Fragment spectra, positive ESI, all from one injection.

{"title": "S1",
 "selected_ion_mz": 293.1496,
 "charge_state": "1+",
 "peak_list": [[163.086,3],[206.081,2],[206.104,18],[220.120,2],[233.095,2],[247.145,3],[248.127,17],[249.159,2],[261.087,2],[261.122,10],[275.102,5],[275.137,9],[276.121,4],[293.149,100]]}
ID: C15H21N2O4+; most likely C15H20N2O4 as [M+H]+. No structure assigned. (p = 0.74). Elutes at 3.2 min.
Chance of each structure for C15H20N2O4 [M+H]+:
0.12 Bripiodionen, CC(C)C1OC(=C2C(=O)C(CC(N)=O)N=C2O)C=CC1C
0.09 Epiderstatin, CC1CC(C)C(O)=NC1=CC(=O)CC1CC(=O)N=C(O)C1
0.79 none of these

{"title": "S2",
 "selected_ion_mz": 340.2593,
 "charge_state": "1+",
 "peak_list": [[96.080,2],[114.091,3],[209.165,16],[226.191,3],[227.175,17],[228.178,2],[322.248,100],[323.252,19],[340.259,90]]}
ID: Peaks explained: 322.248 C18H32N3O2+, 227.175 C12H23N2O2+, 209.165 C12H21N2O+. Ion formula C18H34N3O3+; adduct and structure open. Likely class: Lactams. (p = 1.00). Elutes at 3.3 min.

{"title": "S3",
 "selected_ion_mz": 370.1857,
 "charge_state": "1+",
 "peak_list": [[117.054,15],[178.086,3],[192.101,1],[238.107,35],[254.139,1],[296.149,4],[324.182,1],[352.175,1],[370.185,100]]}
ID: Fragment formulas: 238.107 C12H16NO4+, 178.086 C10H12NO2+, 117.054 C5H9O3+. Best ion formula, uncertain: C18H28NO7+. (p = 0.53). Elutes at 3.6 min.

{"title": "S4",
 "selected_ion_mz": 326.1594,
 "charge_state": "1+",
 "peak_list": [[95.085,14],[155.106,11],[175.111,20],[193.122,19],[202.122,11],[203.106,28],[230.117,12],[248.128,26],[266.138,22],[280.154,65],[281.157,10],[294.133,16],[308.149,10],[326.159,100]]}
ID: Fragments: 280.154 C15H22NO4+, 266.138 C14H20NO4+, 248.128 C14H18NO3+, 203.106 C13H15O2+. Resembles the [M+H]+ spectrum of 3-Pyrrolidineacetic acid, 2-carboxy-4-[(1Z,3E,5R)-5-carboxy-1-methyl-1,3-hexadien-1-yl]-, (2S,3S,4S)- (CC(=CC=CC(C)C(=O)O)C1CNC(C(=O)O)C1CC(=O)O, m/z 312.1442); the precursor differs by +CH2. 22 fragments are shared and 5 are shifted. So [M+H]+ of C16H23NO6. Treat the relationship as a lead only. Elutes at 3.8 min.

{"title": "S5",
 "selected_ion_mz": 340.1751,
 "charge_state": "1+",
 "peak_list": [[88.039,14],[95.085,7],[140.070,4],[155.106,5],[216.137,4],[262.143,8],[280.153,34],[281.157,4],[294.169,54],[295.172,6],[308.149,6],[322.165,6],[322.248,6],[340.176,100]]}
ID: C17H26NO6+; most likely C17H25NO6 as [M+H]+. No structure assigned. Likely class: Carboxylic acids and derivatives. (p = 0.85). Elutes at 3.9 min.

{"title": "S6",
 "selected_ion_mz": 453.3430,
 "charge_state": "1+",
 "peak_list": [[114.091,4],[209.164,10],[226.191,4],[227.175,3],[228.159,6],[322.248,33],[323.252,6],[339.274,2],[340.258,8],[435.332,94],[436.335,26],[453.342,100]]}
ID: Fragments: 435.332 C24H43N4O3+, 340.258 C18H34N3O3+, 322.248 C18H32N3O2+, 209.164 C12H21N2O+. Ion formula C24H45N4O4+; adduct and structure open. Likely class: Lactams. (p = 0.98). Elutes at 3.9 min.

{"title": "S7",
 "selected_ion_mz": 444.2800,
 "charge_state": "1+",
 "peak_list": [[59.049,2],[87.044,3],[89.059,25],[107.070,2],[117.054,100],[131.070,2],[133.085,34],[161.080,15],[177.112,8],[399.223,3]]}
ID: Fragments: 133.085 C6H13O3+, 117.054 C5H9O3+, 89.059 C4H9O2+. C19H42NO10+; most likely C19H38O10 as [M+NH4]+. No structure assigned. Likely class: Carboxylic acids and derivatives. (p = 0.95). Elutes at 3.9 min.
Chance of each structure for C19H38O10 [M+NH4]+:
0.30 CCOC(=O)CCOCCOCCOCCOCCOCCOCCOCCO
0.22 CCOCCOCCOCCOCCOCCOCCOCCOCC(=O)OC
0.48 none of these

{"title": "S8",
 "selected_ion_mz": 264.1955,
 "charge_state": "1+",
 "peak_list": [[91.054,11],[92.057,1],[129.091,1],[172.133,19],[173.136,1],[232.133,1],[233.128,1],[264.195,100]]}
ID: C16H26NO2+; most likely C16H26NO2 as [M]+. No structure assigned. (p = 0.92). Elutes at 4.0 min.
Chance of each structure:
0.21 COC(=O)CCCCC[N+](C)(C)Cc1ccccc1 as [M]+ (in silico)
0.09 methyl 6-[benzyl(ethyl)amino]hexanoate, CCN(CCCCCC(=O)OC)Cc1ccccc1 as [M+H]+
0.70 none of these

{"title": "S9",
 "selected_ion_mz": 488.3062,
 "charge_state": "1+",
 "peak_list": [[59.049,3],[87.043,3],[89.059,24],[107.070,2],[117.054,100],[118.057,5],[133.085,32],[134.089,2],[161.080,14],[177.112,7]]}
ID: C21H46NO11+; most likely C21H42O11 as [M+NH4]+. No structure assigned. Likely class: Carboxylic acids and derivatives. (p = 1.00). Elutes at 4.1 min.
Chance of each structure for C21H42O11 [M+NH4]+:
0.40 CCOCCOCCOCCOCCOCCOCCOCCOCCOCC(=O)OC
0.25 CCOC(=O)CCOCCOCCOCCOCCOCCOCCOCCOCCO
0.35 none of these

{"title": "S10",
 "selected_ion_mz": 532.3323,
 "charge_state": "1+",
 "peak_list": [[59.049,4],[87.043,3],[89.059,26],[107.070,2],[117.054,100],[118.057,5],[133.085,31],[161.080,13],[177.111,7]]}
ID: Peaks explained: 161.080 C7H13O4+, 133.085 C6H13O3+, 117.054 C5H9O3+, 89.059 C4H9O2+. C23H50NO12+; most likely C23H46O12 as [M+NH4]+. No structure assigned. Likely class: Carboxylic acids and derivatives. (p = 0.99). Elutes at 4.3 min.
Chance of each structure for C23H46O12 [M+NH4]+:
0.30 CCOCCOCCOCCOCCOCCOCCOCCOCCOCCOCC(=O)OC
0.08 CCOC(=O)CCOCCOCCOCCOCCOCCOCCOCCOCCOCCO
0.62 none of these

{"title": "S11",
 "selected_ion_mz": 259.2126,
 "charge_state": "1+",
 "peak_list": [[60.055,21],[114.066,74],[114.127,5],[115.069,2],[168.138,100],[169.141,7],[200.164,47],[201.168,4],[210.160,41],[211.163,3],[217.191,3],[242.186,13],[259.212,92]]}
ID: C12H27N4O2+; most likely C12H26N4O2 as [M+H]+. No structure assigned. (p = 0.84). Elutes at 4.4 min.

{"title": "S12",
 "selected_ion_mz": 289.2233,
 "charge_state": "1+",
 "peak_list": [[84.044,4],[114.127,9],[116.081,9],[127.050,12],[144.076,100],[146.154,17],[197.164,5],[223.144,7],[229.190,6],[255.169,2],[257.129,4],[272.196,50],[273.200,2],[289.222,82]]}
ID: C13H29N4O3+ fits the precursor and fragments; [M+H]+ of C13H28N4O3. Structure not assigned. Elutes at 4.5 min.

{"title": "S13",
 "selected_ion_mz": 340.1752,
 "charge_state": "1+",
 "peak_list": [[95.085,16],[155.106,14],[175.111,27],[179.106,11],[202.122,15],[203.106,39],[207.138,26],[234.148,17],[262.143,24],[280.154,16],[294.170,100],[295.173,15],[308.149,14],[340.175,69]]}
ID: Fragment formulas: 294.170 C16H24NO4+, 262.143 C15H20NO3+, 234.148 C14H20NO2+, 207.138 C13H19O2+, 203.106 C13H15O2+, 175.111 C12H15O+. C17H26NO6+; most likely C17H25NO6 as [M+H]+. No structure assigned. Likely class: Carboxylic acids and derivatives. (p = 0.98). Elutes at 4.5 min.

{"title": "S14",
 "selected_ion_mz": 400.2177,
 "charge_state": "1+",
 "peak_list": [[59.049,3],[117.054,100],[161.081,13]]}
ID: Peaks explained: 161.081 C7H13O4+, 117.054 C5H9O3+. C16H34NO10+; most likely C16H30O10 as [M+NH4]+. No structure assigned. Likely class: Carboxylic acids and derivatives. (p = 0.98). Elutes at 4.6 min.
Chance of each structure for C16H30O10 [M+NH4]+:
0.47 COC(=O)COCCOCCOCCOCCOCCOCC(=O)OC
0.04 O=C(O)CCOCCOCCOCCOCCOCCOCCC(=O)O
0.49 none of these

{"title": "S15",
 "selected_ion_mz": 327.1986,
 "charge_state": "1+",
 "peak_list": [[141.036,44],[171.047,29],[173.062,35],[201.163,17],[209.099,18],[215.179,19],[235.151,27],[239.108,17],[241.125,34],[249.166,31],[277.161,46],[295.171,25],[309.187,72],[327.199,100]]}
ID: Ion formula C18H31O3S+; adduct and structure open. (p = 0.97). Elutes at 4.6 min.

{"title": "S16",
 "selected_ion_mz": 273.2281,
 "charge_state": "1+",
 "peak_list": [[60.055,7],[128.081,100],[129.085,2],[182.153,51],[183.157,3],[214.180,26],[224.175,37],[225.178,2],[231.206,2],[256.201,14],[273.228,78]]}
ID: C13H29N4O2+; most likely C13H28N4O2 as [M+H]+. No structure assigned. (p = 0.91). Elutes at 4.6 min.
Chance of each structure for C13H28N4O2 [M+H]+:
0.21 3-carbamimidamido-N-(2-methoxyheptyl)-2-methylpropanamide, CCCCCC(CNC(=O)C(C)CNC(=N)N)OC
0.17 CCCCCC(CNC(=O)C(C)CNC=NN)OC
0.62 none of these

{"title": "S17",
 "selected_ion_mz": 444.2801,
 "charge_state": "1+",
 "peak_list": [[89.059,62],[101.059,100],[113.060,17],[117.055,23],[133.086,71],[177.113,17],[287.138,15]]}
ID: Peaks explained: 133.086 C6H13O3+, 101.059 C5H9O2+. C19H42NO10+; most likely C19H38O10 as [M+NH4]+. No structure assigned. (p = 0.97). Elutes at 4.7 min.
Chance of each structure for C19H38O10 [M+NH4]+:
0.07 COC(=O)CCCOCCOCCOCCOCCOCCOCCOCCO (in silico)
0.06 CCOC(=O)CCOCCOCCOCCOCCOCCOCCOCCO
0.87 none of these

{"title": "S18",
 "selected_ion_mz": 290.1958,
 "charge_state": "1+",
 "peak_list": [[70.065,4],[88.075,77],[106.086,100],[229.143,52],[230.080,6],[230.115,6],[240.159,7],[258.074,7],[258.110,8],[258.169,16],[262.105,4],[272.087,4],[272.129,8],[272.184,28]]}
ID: C14H28NO5+; most likely C14H27NO5 as [M+H]+. No structure assigned. (p = 1.00). Elutes at 4.8 min.
Chance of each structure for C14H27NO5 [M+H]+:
0.11 O=C(O)CCCCCCCCC(=O)OCCNCCO (in silico)
0.04 10-[bis(2-hydroxyethyl)amino]-10-oxodecanoic acid, O=C(O)CCCCCCCCC(=O)N(CCO)CCO (in silico)
0.85 none of these

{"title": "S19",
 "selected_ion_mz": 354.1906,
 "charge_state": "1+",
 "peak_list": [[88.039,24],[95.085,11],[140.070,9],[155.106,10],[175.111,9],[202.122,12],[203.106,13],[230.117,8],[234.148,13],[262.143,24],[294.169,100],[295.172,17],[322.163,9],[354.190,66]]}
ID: C18H28NO6+; most likely C18H27NO6 as [M+H]+. No structure assigned. (p = 0.95). Elutes at 4.9 min.
Chance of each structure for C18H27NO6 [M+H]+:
0.14 COC(=O)CC1C(C(C)=CC=CC(C)C(=O)OC)CNC1C(=O)OC (in silico)
0.86 none of these

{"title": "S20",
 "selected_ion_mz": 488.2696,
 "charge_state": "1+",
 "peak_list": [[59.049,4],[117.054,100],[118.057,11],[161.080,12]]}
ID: C20H42NO12+; most likely C20H38O12 as [M+NH4]+. No structure assigned. (p = 0.94). Elutes at 4.9 min.
Chance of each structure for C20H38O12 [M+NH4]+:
0.46 COC(=O)COCCOCCOCCOCCOCCOCCOCCOCC(=O)OC
0.08 O=C(O)CCOCCOCCOCCOCCOCCOCCOCCOCCC(=O)O
0.46 none of these

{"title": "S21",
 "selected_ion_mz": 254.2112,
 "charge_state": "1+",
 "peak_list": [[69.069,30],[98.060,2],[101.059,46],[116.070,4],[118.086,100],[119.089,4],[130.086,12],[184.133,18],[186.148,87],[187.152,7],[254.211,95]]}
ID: Peaks explained: 186.148 C10H20NO2+, 118.086 C5H12NO2+, 101.059 C5H9O2+, 69.069 C5H9+. Ion formula C15H28NO2+; adduct and structure open. (p = 1.00). Elutes at 4.9 min.

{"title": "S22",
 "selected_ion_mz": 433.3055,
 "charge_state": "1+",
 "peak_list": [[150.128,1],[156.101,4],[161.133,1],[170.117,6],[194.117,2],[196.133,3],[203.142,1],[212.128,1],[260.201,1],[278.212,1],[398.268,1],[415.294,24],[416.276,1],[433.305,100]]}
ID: Ion formula C25H41N2O4+; adduct and structure open. (p = 1.00). Elutes at 5.0 min.

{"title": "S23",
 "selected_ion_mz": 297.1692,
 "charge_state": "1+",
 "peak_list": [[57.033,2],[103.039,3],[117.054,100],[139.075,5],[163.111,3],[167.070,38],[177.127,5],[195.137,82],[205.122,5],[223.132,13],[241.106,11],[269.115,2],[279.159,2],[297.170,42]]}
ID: Best ion formula, uncertain: C16H25O5+. (p = 0.82). Elutes at 5.1 min.

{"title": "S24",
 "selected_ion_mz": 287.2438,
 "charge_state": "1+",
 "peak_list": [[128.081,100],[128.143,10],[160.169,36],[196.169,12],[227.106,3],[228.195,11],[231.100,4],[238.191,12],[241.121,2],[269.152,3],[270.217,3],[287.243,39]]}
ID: Main product ions: 238.191 C13H24N3O+, 196.169 C12H22NO+, 160.169 C9H22NO+, 128.081 C5H10N3O+. C14H31N4O2+; most likely C14H30N4O2 as [M+H]+. No structure assigned. (p = 0.95). Elutes at 5.1 min.

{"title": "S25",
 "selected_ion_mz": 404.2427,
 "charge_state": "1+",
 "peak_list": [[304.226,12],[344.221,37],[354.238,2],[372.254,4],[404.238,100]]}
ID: Ion formula C23H34NO5+; adduct and structure open. (p = 0.99). Elutes at 5.2 min.

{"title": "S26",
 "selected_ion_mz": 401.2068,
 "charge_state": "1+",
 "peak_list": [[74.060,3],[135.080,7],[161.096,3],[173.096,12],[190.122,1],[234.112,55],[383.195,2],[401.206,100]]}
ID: Fragment formulas: 234.112 C13H16NO3+, 173.096 C12H13O+, 135.080 C9H11O+. C22H29N2O5+; most likely C22H28N2O5 as [M+H]+. No structure assigned. (p = 0.88). Elutes at 5.2 min.
Chance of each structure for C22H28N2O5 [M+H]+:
0.20 CC(Cc1ccc(OCC2CNC(=O)O2)cc1)NCC(O)COc1ccccc1 (in silico)
0.80 none of these

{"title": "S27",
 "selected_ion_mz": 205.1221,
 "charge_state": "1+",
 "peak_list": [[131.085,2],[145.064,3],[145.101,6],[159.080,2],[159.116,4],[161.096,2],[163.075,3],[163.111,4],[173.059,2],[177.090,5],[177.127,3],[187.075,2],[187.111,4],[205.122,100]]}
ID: Ion formula C13H17O2+; adduct and structure open. (p = 1.00). Elutes at 5.3 min.

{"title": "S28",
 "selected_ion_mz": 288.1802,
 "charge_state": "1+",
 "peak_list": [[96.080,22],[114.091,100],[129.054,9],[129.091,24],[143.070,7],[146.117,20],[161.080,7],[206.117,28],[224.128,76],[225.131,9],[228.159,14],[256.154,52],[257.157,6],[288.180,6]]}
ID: C14H26NO5+; most likely C14H25NO5 as [M+H]+. No structure assigned. Likely class: Fatty Acyls. (p = 0.99). Elutes at 5.4 min.
Chance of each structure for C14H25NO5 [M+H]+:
0.10 COC(=O)CCCCCNC(=O)CCCCCC(=O)O (in silico)
0.05 COC(=O)CCCCCNC(=O)CCCCC(=O)OC (in silico)
0.85 none of these

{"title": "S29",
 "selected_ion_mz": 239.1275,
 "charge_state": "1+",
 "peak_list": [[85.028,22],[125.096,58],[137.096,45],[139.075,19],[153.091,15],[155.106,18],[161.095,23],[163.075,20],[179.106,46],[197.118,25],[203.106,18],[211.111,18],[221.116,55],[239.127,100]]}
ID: C13H19O4+; most likely C13H18O4 as [M+H]+. No structure assigned. (p = 0.93). Elutes at 5.4 min.

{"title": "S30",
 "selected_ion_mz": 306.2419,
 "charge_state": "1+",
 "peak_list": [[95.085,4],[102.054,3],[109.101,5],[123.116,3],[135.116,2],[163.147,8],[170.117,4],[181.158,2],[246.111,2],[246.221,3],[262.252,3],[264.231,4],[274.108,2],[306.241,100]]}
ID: Fragments: 170.117 C9H16NO2+, 163.147 C12H19+, 109.101 C8H13+, 95.085 C7H11+. Ion formula C19H32NO2+; adduct and structure open. (p = 0.99). Elutes at 5.6 min.

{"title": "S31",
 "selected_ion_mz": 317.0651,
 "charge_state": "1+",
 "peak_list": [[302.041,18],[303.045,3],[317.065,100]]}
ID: Ion formula C16H13O7+; adduct and structure open. Likely class: Flavonoids. (p = 1.00). Elutes at 5.6 min.

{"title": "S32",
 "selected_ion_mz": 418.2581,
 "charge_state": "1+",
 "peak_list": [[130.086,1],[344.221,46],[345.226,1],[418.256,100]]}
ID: Ion formula C24H36NO5+; adduct and structure open. (p = 0.95). Elutes at 5.6 min.

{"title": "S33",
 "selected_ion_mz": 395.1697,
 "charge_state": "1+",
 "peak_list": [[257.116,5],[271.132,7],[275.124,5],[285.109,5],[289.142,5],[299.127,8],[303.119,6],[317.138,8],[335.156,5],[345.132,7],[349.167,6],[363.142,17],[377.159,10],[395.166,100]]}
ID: C20H27O8+; most likely C20H26O8 as [M+H]+. No structure assigned. (p = 0.94). Elutes at 5.6 min.

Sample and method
Source given for the study: environmental samples
Mass spectrometer: LTQ Orbitrap Elite
Sample: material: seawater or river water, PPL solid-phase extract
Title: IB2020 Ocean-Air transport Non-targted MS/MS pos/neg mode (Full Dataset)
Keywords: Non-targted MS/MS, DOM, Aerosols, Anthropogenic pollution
